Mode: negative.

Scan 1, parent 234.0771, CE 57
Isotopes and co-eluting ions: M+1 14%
86.024 : 28.5 "C3H4NO2- loss of C9H8O2", 91.054 : 4.9 "C7H7- loss of C5H5NO4", 147.045 : 4.3 "C9H7O2- loss of C3H5NO2", 164.071 : 12.6 "C9H10NO2- loss of C3H2O2"
190.087 : 100.0 "C11H12NO2- loss of CO2", 234.076 : 4.3 "C12H12NO4- precursor"
-> Ion C12H12NO4-, likely [M-H]- of C12H13NO4; structure open. tR 30 s.
Candidates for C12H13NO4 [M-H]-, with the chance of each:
- 2-(2-oxopropanoylamino)-3-phenylpropanoic acid, CC(=O)C(=O)NC(Cc1ccccc1)C(=O)O: 0.29
- 2-[[(2S)-oxirane-2-carbonyl]amino]-3-phenylpropanoic acid, O=C(O)C(Cc1ccccc1)NC(=O)C1CO1: 0.05
- 2-(2-carboxyethylideneamino)-3-phenylpropanoic acid, O=C(O)CC=NC(Cc1ccccc1)C(=O)O: 0.04
- none of these: 0.62

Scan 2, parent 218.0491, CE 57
112.076 : 14.4 "C6H10NO- loss of C2H2O3S", 126.055 : 28.7 "C6H8NO2- loss of C2H4O2S", 126.092 : 12.9 "C7H12NO- loss of CO3S", 148.043 : 45.7 "C5H10NO2S- loss of C3H2O2"
170.081 : 48.0 "C8H12NO3- loss of OS", 174.059 : 100.0 "C7H12NO2S- loss of CO2", 218.049 : 7.3 "C8H12NO4S- precursor"
-> Ion C8H12NO4S-, likely [M-H]- of C8H13NO4S; structure open. tR 32 s.
Candidates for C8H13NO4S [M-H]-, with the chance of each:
- CSCCC(NC(=O)C(C)=O)C(=O)O (in silico): 0.21
- none of these: 0.79

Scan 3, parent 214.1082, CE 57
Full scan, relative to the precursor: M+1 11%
66.034 : 12.5 "C4H4N- loss of C6H12O4", 78.958 : 5.7, 130.086 : 40.7 "C6H12NO2- loss of C4H4O2", 142.123 : 7.4 "C8H16NO- loss of C2O3"
162.182 : 4.7, 170.118 : 100.0 "C9H16NO2- loss of CO2", 177.902 : 6.1, 214.108 : 7.0 "C10H16NO4- precursor"
-> Ion C10H16NO4-, likely [M-H]- of C10H17NO4; structure open. tR 29 s.
Candidates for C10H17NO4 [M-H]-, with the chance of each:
- 4-methyl-2-(2-oxobutanoylamino)pentanoic acid, CCC(=O)C(=O)NC(CC(C)C)C(=O)O: 0.24
- Dihydrokainic acid, CC(C)C1CNC(C(=O)O)C1CC(=O)O: 0.04
- 4-methyl-2-(4-oxobutanoylamino)pentanoic acid, CC(C)CC(NC(=O)CCC=O)C(=O)O: 0.04
- CCC(=O)C(=O)NC(C(=O)O)C(C)CC (in silico): 0.03
- none of these: 0.65

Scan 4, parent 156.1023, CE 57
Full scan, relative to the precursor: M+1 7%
59.013 : 3.2 "C2H3O2- loss of C6H11N", 66.034 : 2.5 "C4H4N- loss of C4H10O2", 82.065 : 10.6 "C5H8N- loss of C3H6O2", 128.107 : 22.0 "C7H14NO- loss of CO"
137.836 : 1.7, 139.980 : 1.6, 140.988 : 7.3, 156.102 : 100.0 "C8H14NO2- precursor"
-> Composition C8H14NO2-; not identified further. tR 29 s.

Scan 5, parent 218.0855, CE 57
73.036 : 6.3, 112.076 : 21.1 "C6H10NO- loss of C3H6O2S", 126.055 : 31.1 "C6H8NO2- loss of C3H8OS", 126.091 : 17.1 "C7H12NO- loss of C2H4O2S"
146.061 : 9.4 "C9H8NO- loss of H8O2S", 148.043 : 48.0 "C5H10NO2S- loss of C4H6O", 170.082 : 48.6 "C8H12NO3- loss of CH4S", 174.059 : 100.0 "C7H12NO2S- loss of C2H4O"
218.085 : 98.4 "C9H16NO3S- precursor"
-> Ion C9H16NO3S-, likely [M-H]- of C9H17NO3S; structure open. tR 33 s.
Candidates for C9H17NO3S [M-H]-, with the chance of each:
- Met-C4:0, CCCC(=O)NC(CCSC)C(=O)O: 0.44
- 2-(2-methylpropanoylamino)-4-methylsulfanylbutanoic acid, CSCCC(NC(=O)C(C)C)C(=O)O (in silico): 0.05
- CSCCC(NC(C)CC=O)C(=O)O (in silico): 0.04
- none of these: 0.47

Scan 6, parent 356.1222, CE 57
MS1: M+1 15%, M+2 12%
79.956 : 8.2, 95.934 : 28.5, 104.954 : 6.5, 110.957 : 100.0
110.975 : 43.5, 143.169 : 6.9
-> Not annotated. tR 36 s.

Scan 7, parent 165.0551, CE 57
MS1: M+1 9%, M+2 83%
53.991 : 2.2, 72.992 : 28.6 "C2HO3- loss of C7H8", 79.956 : 11.1, 82.094 : 2.3
85.028 : 4.5, 87.008 : 2.6, 98.004 : 2.5, 101.039 : 7.4 "C8H5- loss of CH2O2 + H2O"
116.996 : 2.3, 117.033 : 4.9 "C8H5O- loss of CH4O2", 119.050 : 30.1 "C8H7O- loss of CH2O2", 121.029 : 7.1
147.044 : 100.0 "C9H7O2- loss of H2O", 165.055 : 35.0 "C9H9O3- precursor"
-> C9H10O3, seen as [M-H]-. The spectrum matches 3-phenyllactic acid, O=C(O)C(O)Cc1ccccc1 (MSI level 2). Regioisomers cannot be ruled out by MS2. tR 32 s.

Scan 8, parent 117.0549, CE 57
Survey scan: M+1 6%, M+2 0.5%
58.978 : 5.8, 71.049 : 100.0 "C4H7O- loss of CH2O2", 99.925 : 14.6, 117.055 : 79.1 "C5H9O3- precursor"
-> Composition C5H9O3-; not identified further. tR 37 s.

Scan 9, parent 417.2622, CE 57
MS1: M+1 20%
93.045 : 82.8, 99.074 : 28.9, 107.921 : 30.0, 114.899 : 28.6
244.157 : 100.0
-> No annotation. tR 36 s.

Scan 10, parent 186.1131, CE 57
114.092 : 10.7 "C6H12NO- loss of C3H4O2", 116.071 : 14.4 "C5H10NO2- loss of C4H6O", 130.087 : 17.9 "C6H12NO2- loss of C3H4O", 142.058 : 2.0
142.087 : 100.0 "C7H12NO2- loss of C2H4O", 142.123 : 4.4 "C8H16NO- loss of CO2", 186.113 : 15.1 "C9H16NO3- precursor"
-> Ion C9H16NO3-, likely [M-H]- of C9H17NO3; structure open. tR 31 s.

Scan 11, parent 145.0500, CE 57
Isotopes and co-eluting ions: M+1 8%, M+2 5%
57.034 : 60.1 "C3H5O- loss of C3H4O3", 59.013 : 20.4 "C2H3O2- loss of C4H6O2", 71.013 : 26.8 "C3H3O2- loss of C3H6O2", 71.049 : 25.7 "C4H7O- loss of C2H2O3"
73.028 : 13.7 "C3H5O2- loss of C3H4O2", 83.049 : 45.4 "C5H7O- loss of CH2O3", 99.044 : 23.9 "C5H7O2- loss of CH2O2", 99.925 : 11.0
101.060 : 52.4 "C5H9O2- loss of CO2", 115.920 : 29.4, 127.039 : 53.2 "C6H7O3- loss of H2O", 145.050 : 100.0 "C6H9O4- precursor"
-> Composition C6H9O4-; not identified further. tR 33 s.

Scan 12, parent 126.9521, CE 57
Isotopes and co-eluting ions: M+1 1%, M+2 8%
63.961 : 4.1, 79.956 : 100.0, 80.964 : 55.3 "HO3S- loss of CH2S", 83.049 : 2.7
126.952 : 36.2 "CH3O3S2- precursor"
-> Ion CH3O3S2-, likely [M-H]- of CH4O3S2; structure open. tR 32 s.
Candidates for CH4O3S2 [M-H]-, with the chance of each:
- sulfanylmethanesulfonic acid, O=S(=O)(O)CS: 0.38
- sulfosulfanylmethane, CSS(=O)(=O)O: 0.37
- none of these: 0.25

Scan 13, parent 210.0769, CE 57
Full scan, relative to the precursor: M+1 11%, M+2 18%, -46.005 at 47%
66.034 : 16.7 "C4H4N- loss of C6H8O4", 94.029 : 40.1 "C5H4NO- loss of C5H8O3", 124.016 : 2.7, 124.040 : 100.0 "C6H6NO2- loss of C4H6O2"
210.076 : 16.7 "C10H12NO4- precursor"
-> Composition C10H12NO4-; not identified further. tR 33 s.

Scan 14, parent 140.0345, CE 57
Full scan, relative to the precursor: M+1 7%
59.031 : 2.0, 81.009 : 1.9, 96.008 : 9.6 "C4H2NO2- loss of C2H4O", 122.024 : 3.1 "C6H4NO2- loss of H2O"
124.003 : 23.1, 125.011 : 23.7, 140.035 : 100.0 "C6H6NO3- precursor"
-> Ion C6H6NO3-, likely [M-H]- of C6H7NO3; structure open. tR 30 s.

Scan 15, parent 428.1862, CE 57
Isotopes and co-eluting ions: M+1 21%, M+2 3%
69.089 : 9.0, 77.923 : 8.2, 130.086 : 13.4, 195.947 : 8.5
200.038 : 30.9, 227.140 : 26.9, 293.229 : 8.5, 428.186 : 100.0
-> Unassigned. tR 32 s.

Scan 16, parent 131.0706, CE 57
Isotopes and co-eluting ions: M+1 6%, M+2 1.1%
59.013 : 23.4 "C2H3O2- loss of C4H8O", 65.958 : 2.5, 69.033 : 5.7 "C4H5O- loss of C2H6O2", 83.049 : 2.8
85.065 : 100.0 "C5H9O- loss of CH2O2", 131.071 : 67.1 "C6H11O3- precursor"
-> Composition C6H11O3-; not identified further. tR 31 s.

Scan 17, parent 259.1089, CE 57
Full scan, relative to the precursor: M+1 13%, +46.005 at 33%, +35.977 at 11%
64.022 : 3.7, 69.979 : 3.8, 84.008 : 11.7 "C3H2NO2- loss of C11H13NO", 97.040 : 12.8 "C4H5N2O- loss of C10H10O2"
111.054 : 3.6, 114.055 : 4.1, 124.039 : 10.9 "C6H6NO2- loss of C8H9NO", 125.035 : 66.1 "C5H5N2O2- loss of C9H10O"
136.070 : 3.5, 151.051 : 5.3, 153.066 : 61.6 "C7H9N2O2- loss of C7H6O", 259.109 : 100.0 "C14H15N2O3- precursor"
-> Level 2: cyclo(tyrosyl-prolyl) | C14H16N2O3 | [M-H]- | O=C1C(Cc2ccc(O)cc2)N=C(O)C2CCCN12. tR 36 s.

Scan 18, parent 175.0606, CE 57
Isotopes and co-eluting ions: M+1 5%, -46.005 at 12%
73.028 : 5.4 "C3H5O2- loss of C4H6O3", 80.985 : 2.2, 85.065 : 64.7 "C5H9O- loss of C2H2O4", 87.008 : 96.5 "C3H3O3- loss of C4H8O2"
87.044 : 4.3 "C4H7O2- loss of C3H4O3", 101.003 : 2.4, 101.024 : 95.3 "C4H5O3- loss of C3H6O2", 111.005 : 2.7
113.060 : 37.3 "C6H9O2- loss of CH2O3", 129.055 : 3.8 "C6H9O3- loss of CH2O2", 131.071 : 4.6 "C6H11O3- loss of CO2", 157.050 : 4.0 "C7H9O4- loss of H2O"
175.061 : 100.0 "C7H11O5- precursor"
-> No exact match. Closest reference: 3-Hydroxyglutaric acid, O=C(O)CC(O)CC(=O)O ([M-H]- 147.0299), shifted by +28.0313 (+C2H4). That gives C7H12O5 ([M-H]-). The link is tentative. tR 31 s.

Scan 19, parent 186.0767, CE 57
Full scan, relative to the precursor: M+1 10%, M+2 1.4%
73.011 : 3.8, 108.045 : 2.7, 114.092 : 12.8 "C6H12NO- loss of C2O3", 116.071 : 15.6 "C5H10NO2- loss of C3H2O2"
130.087 : 24.4 "C6H12NO2- loss of C2O2", 142.033 : 12.7, 142.087 : 100.0 "C7H12NO2- loss of CO2", 142.123 : 3.7
186.077 : 2.8 "C8H12NO4- precursor"
-> Ion C8H12NO4-, likely [M-H]- of C8H13NO4; structure open. tR 34 s.
Candidates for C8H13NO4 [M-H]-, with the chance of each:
- 3-methyl-2-(2-oxopropanoylamino)butanoic acid, CC(=O)C(=O)NC(C(=O)O)C(C)C: 0.13
- CCC(C)C(NC(=O)C=O)C(=O)O (in silico): 0.06
- CC(C)CC(NC(=O)C=O)C(=O)O (in silico): 0.04
- CC(C)C(=O)C(=O)NC(C)C(=O)O (in silico): 0.03
- none of these: 0.74

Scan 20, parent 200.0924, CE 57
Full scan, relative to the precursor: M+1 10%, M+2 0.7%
82.065 : 2.3, 128.107 : 7.6 "C7H14NO- loss of C2O3", 130.087 : 22.7 "C6H12NO2- loss of C3H2O2", 156.102 : 100.0 "C8H14NO2- loss of CO2"
156.140 : 3.2, 200.094 : 4.7
-> Ion C9H14NO4-, likely [M-H]- of C9H15NO4; structure open. tR 30 s.
Candidates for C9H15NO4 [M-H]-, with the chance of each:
- 4-methyl-2-(2-oxopropanoylamino)pentanoic acid, CC(=O)C(=O)NC(CC(C)C)C(=O)O: 0.10
- none of these: 0.90

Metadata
Instrument: Thermo Q Exactive HF hybrid Orbitrap
Sample metadata: treatment: Pinacidilmonohydrate; medium: Brain Heart Infusion; dose: 20 µM; material: bacterial growth medium; run type: medium control; sample source: bacterial growth media
Project: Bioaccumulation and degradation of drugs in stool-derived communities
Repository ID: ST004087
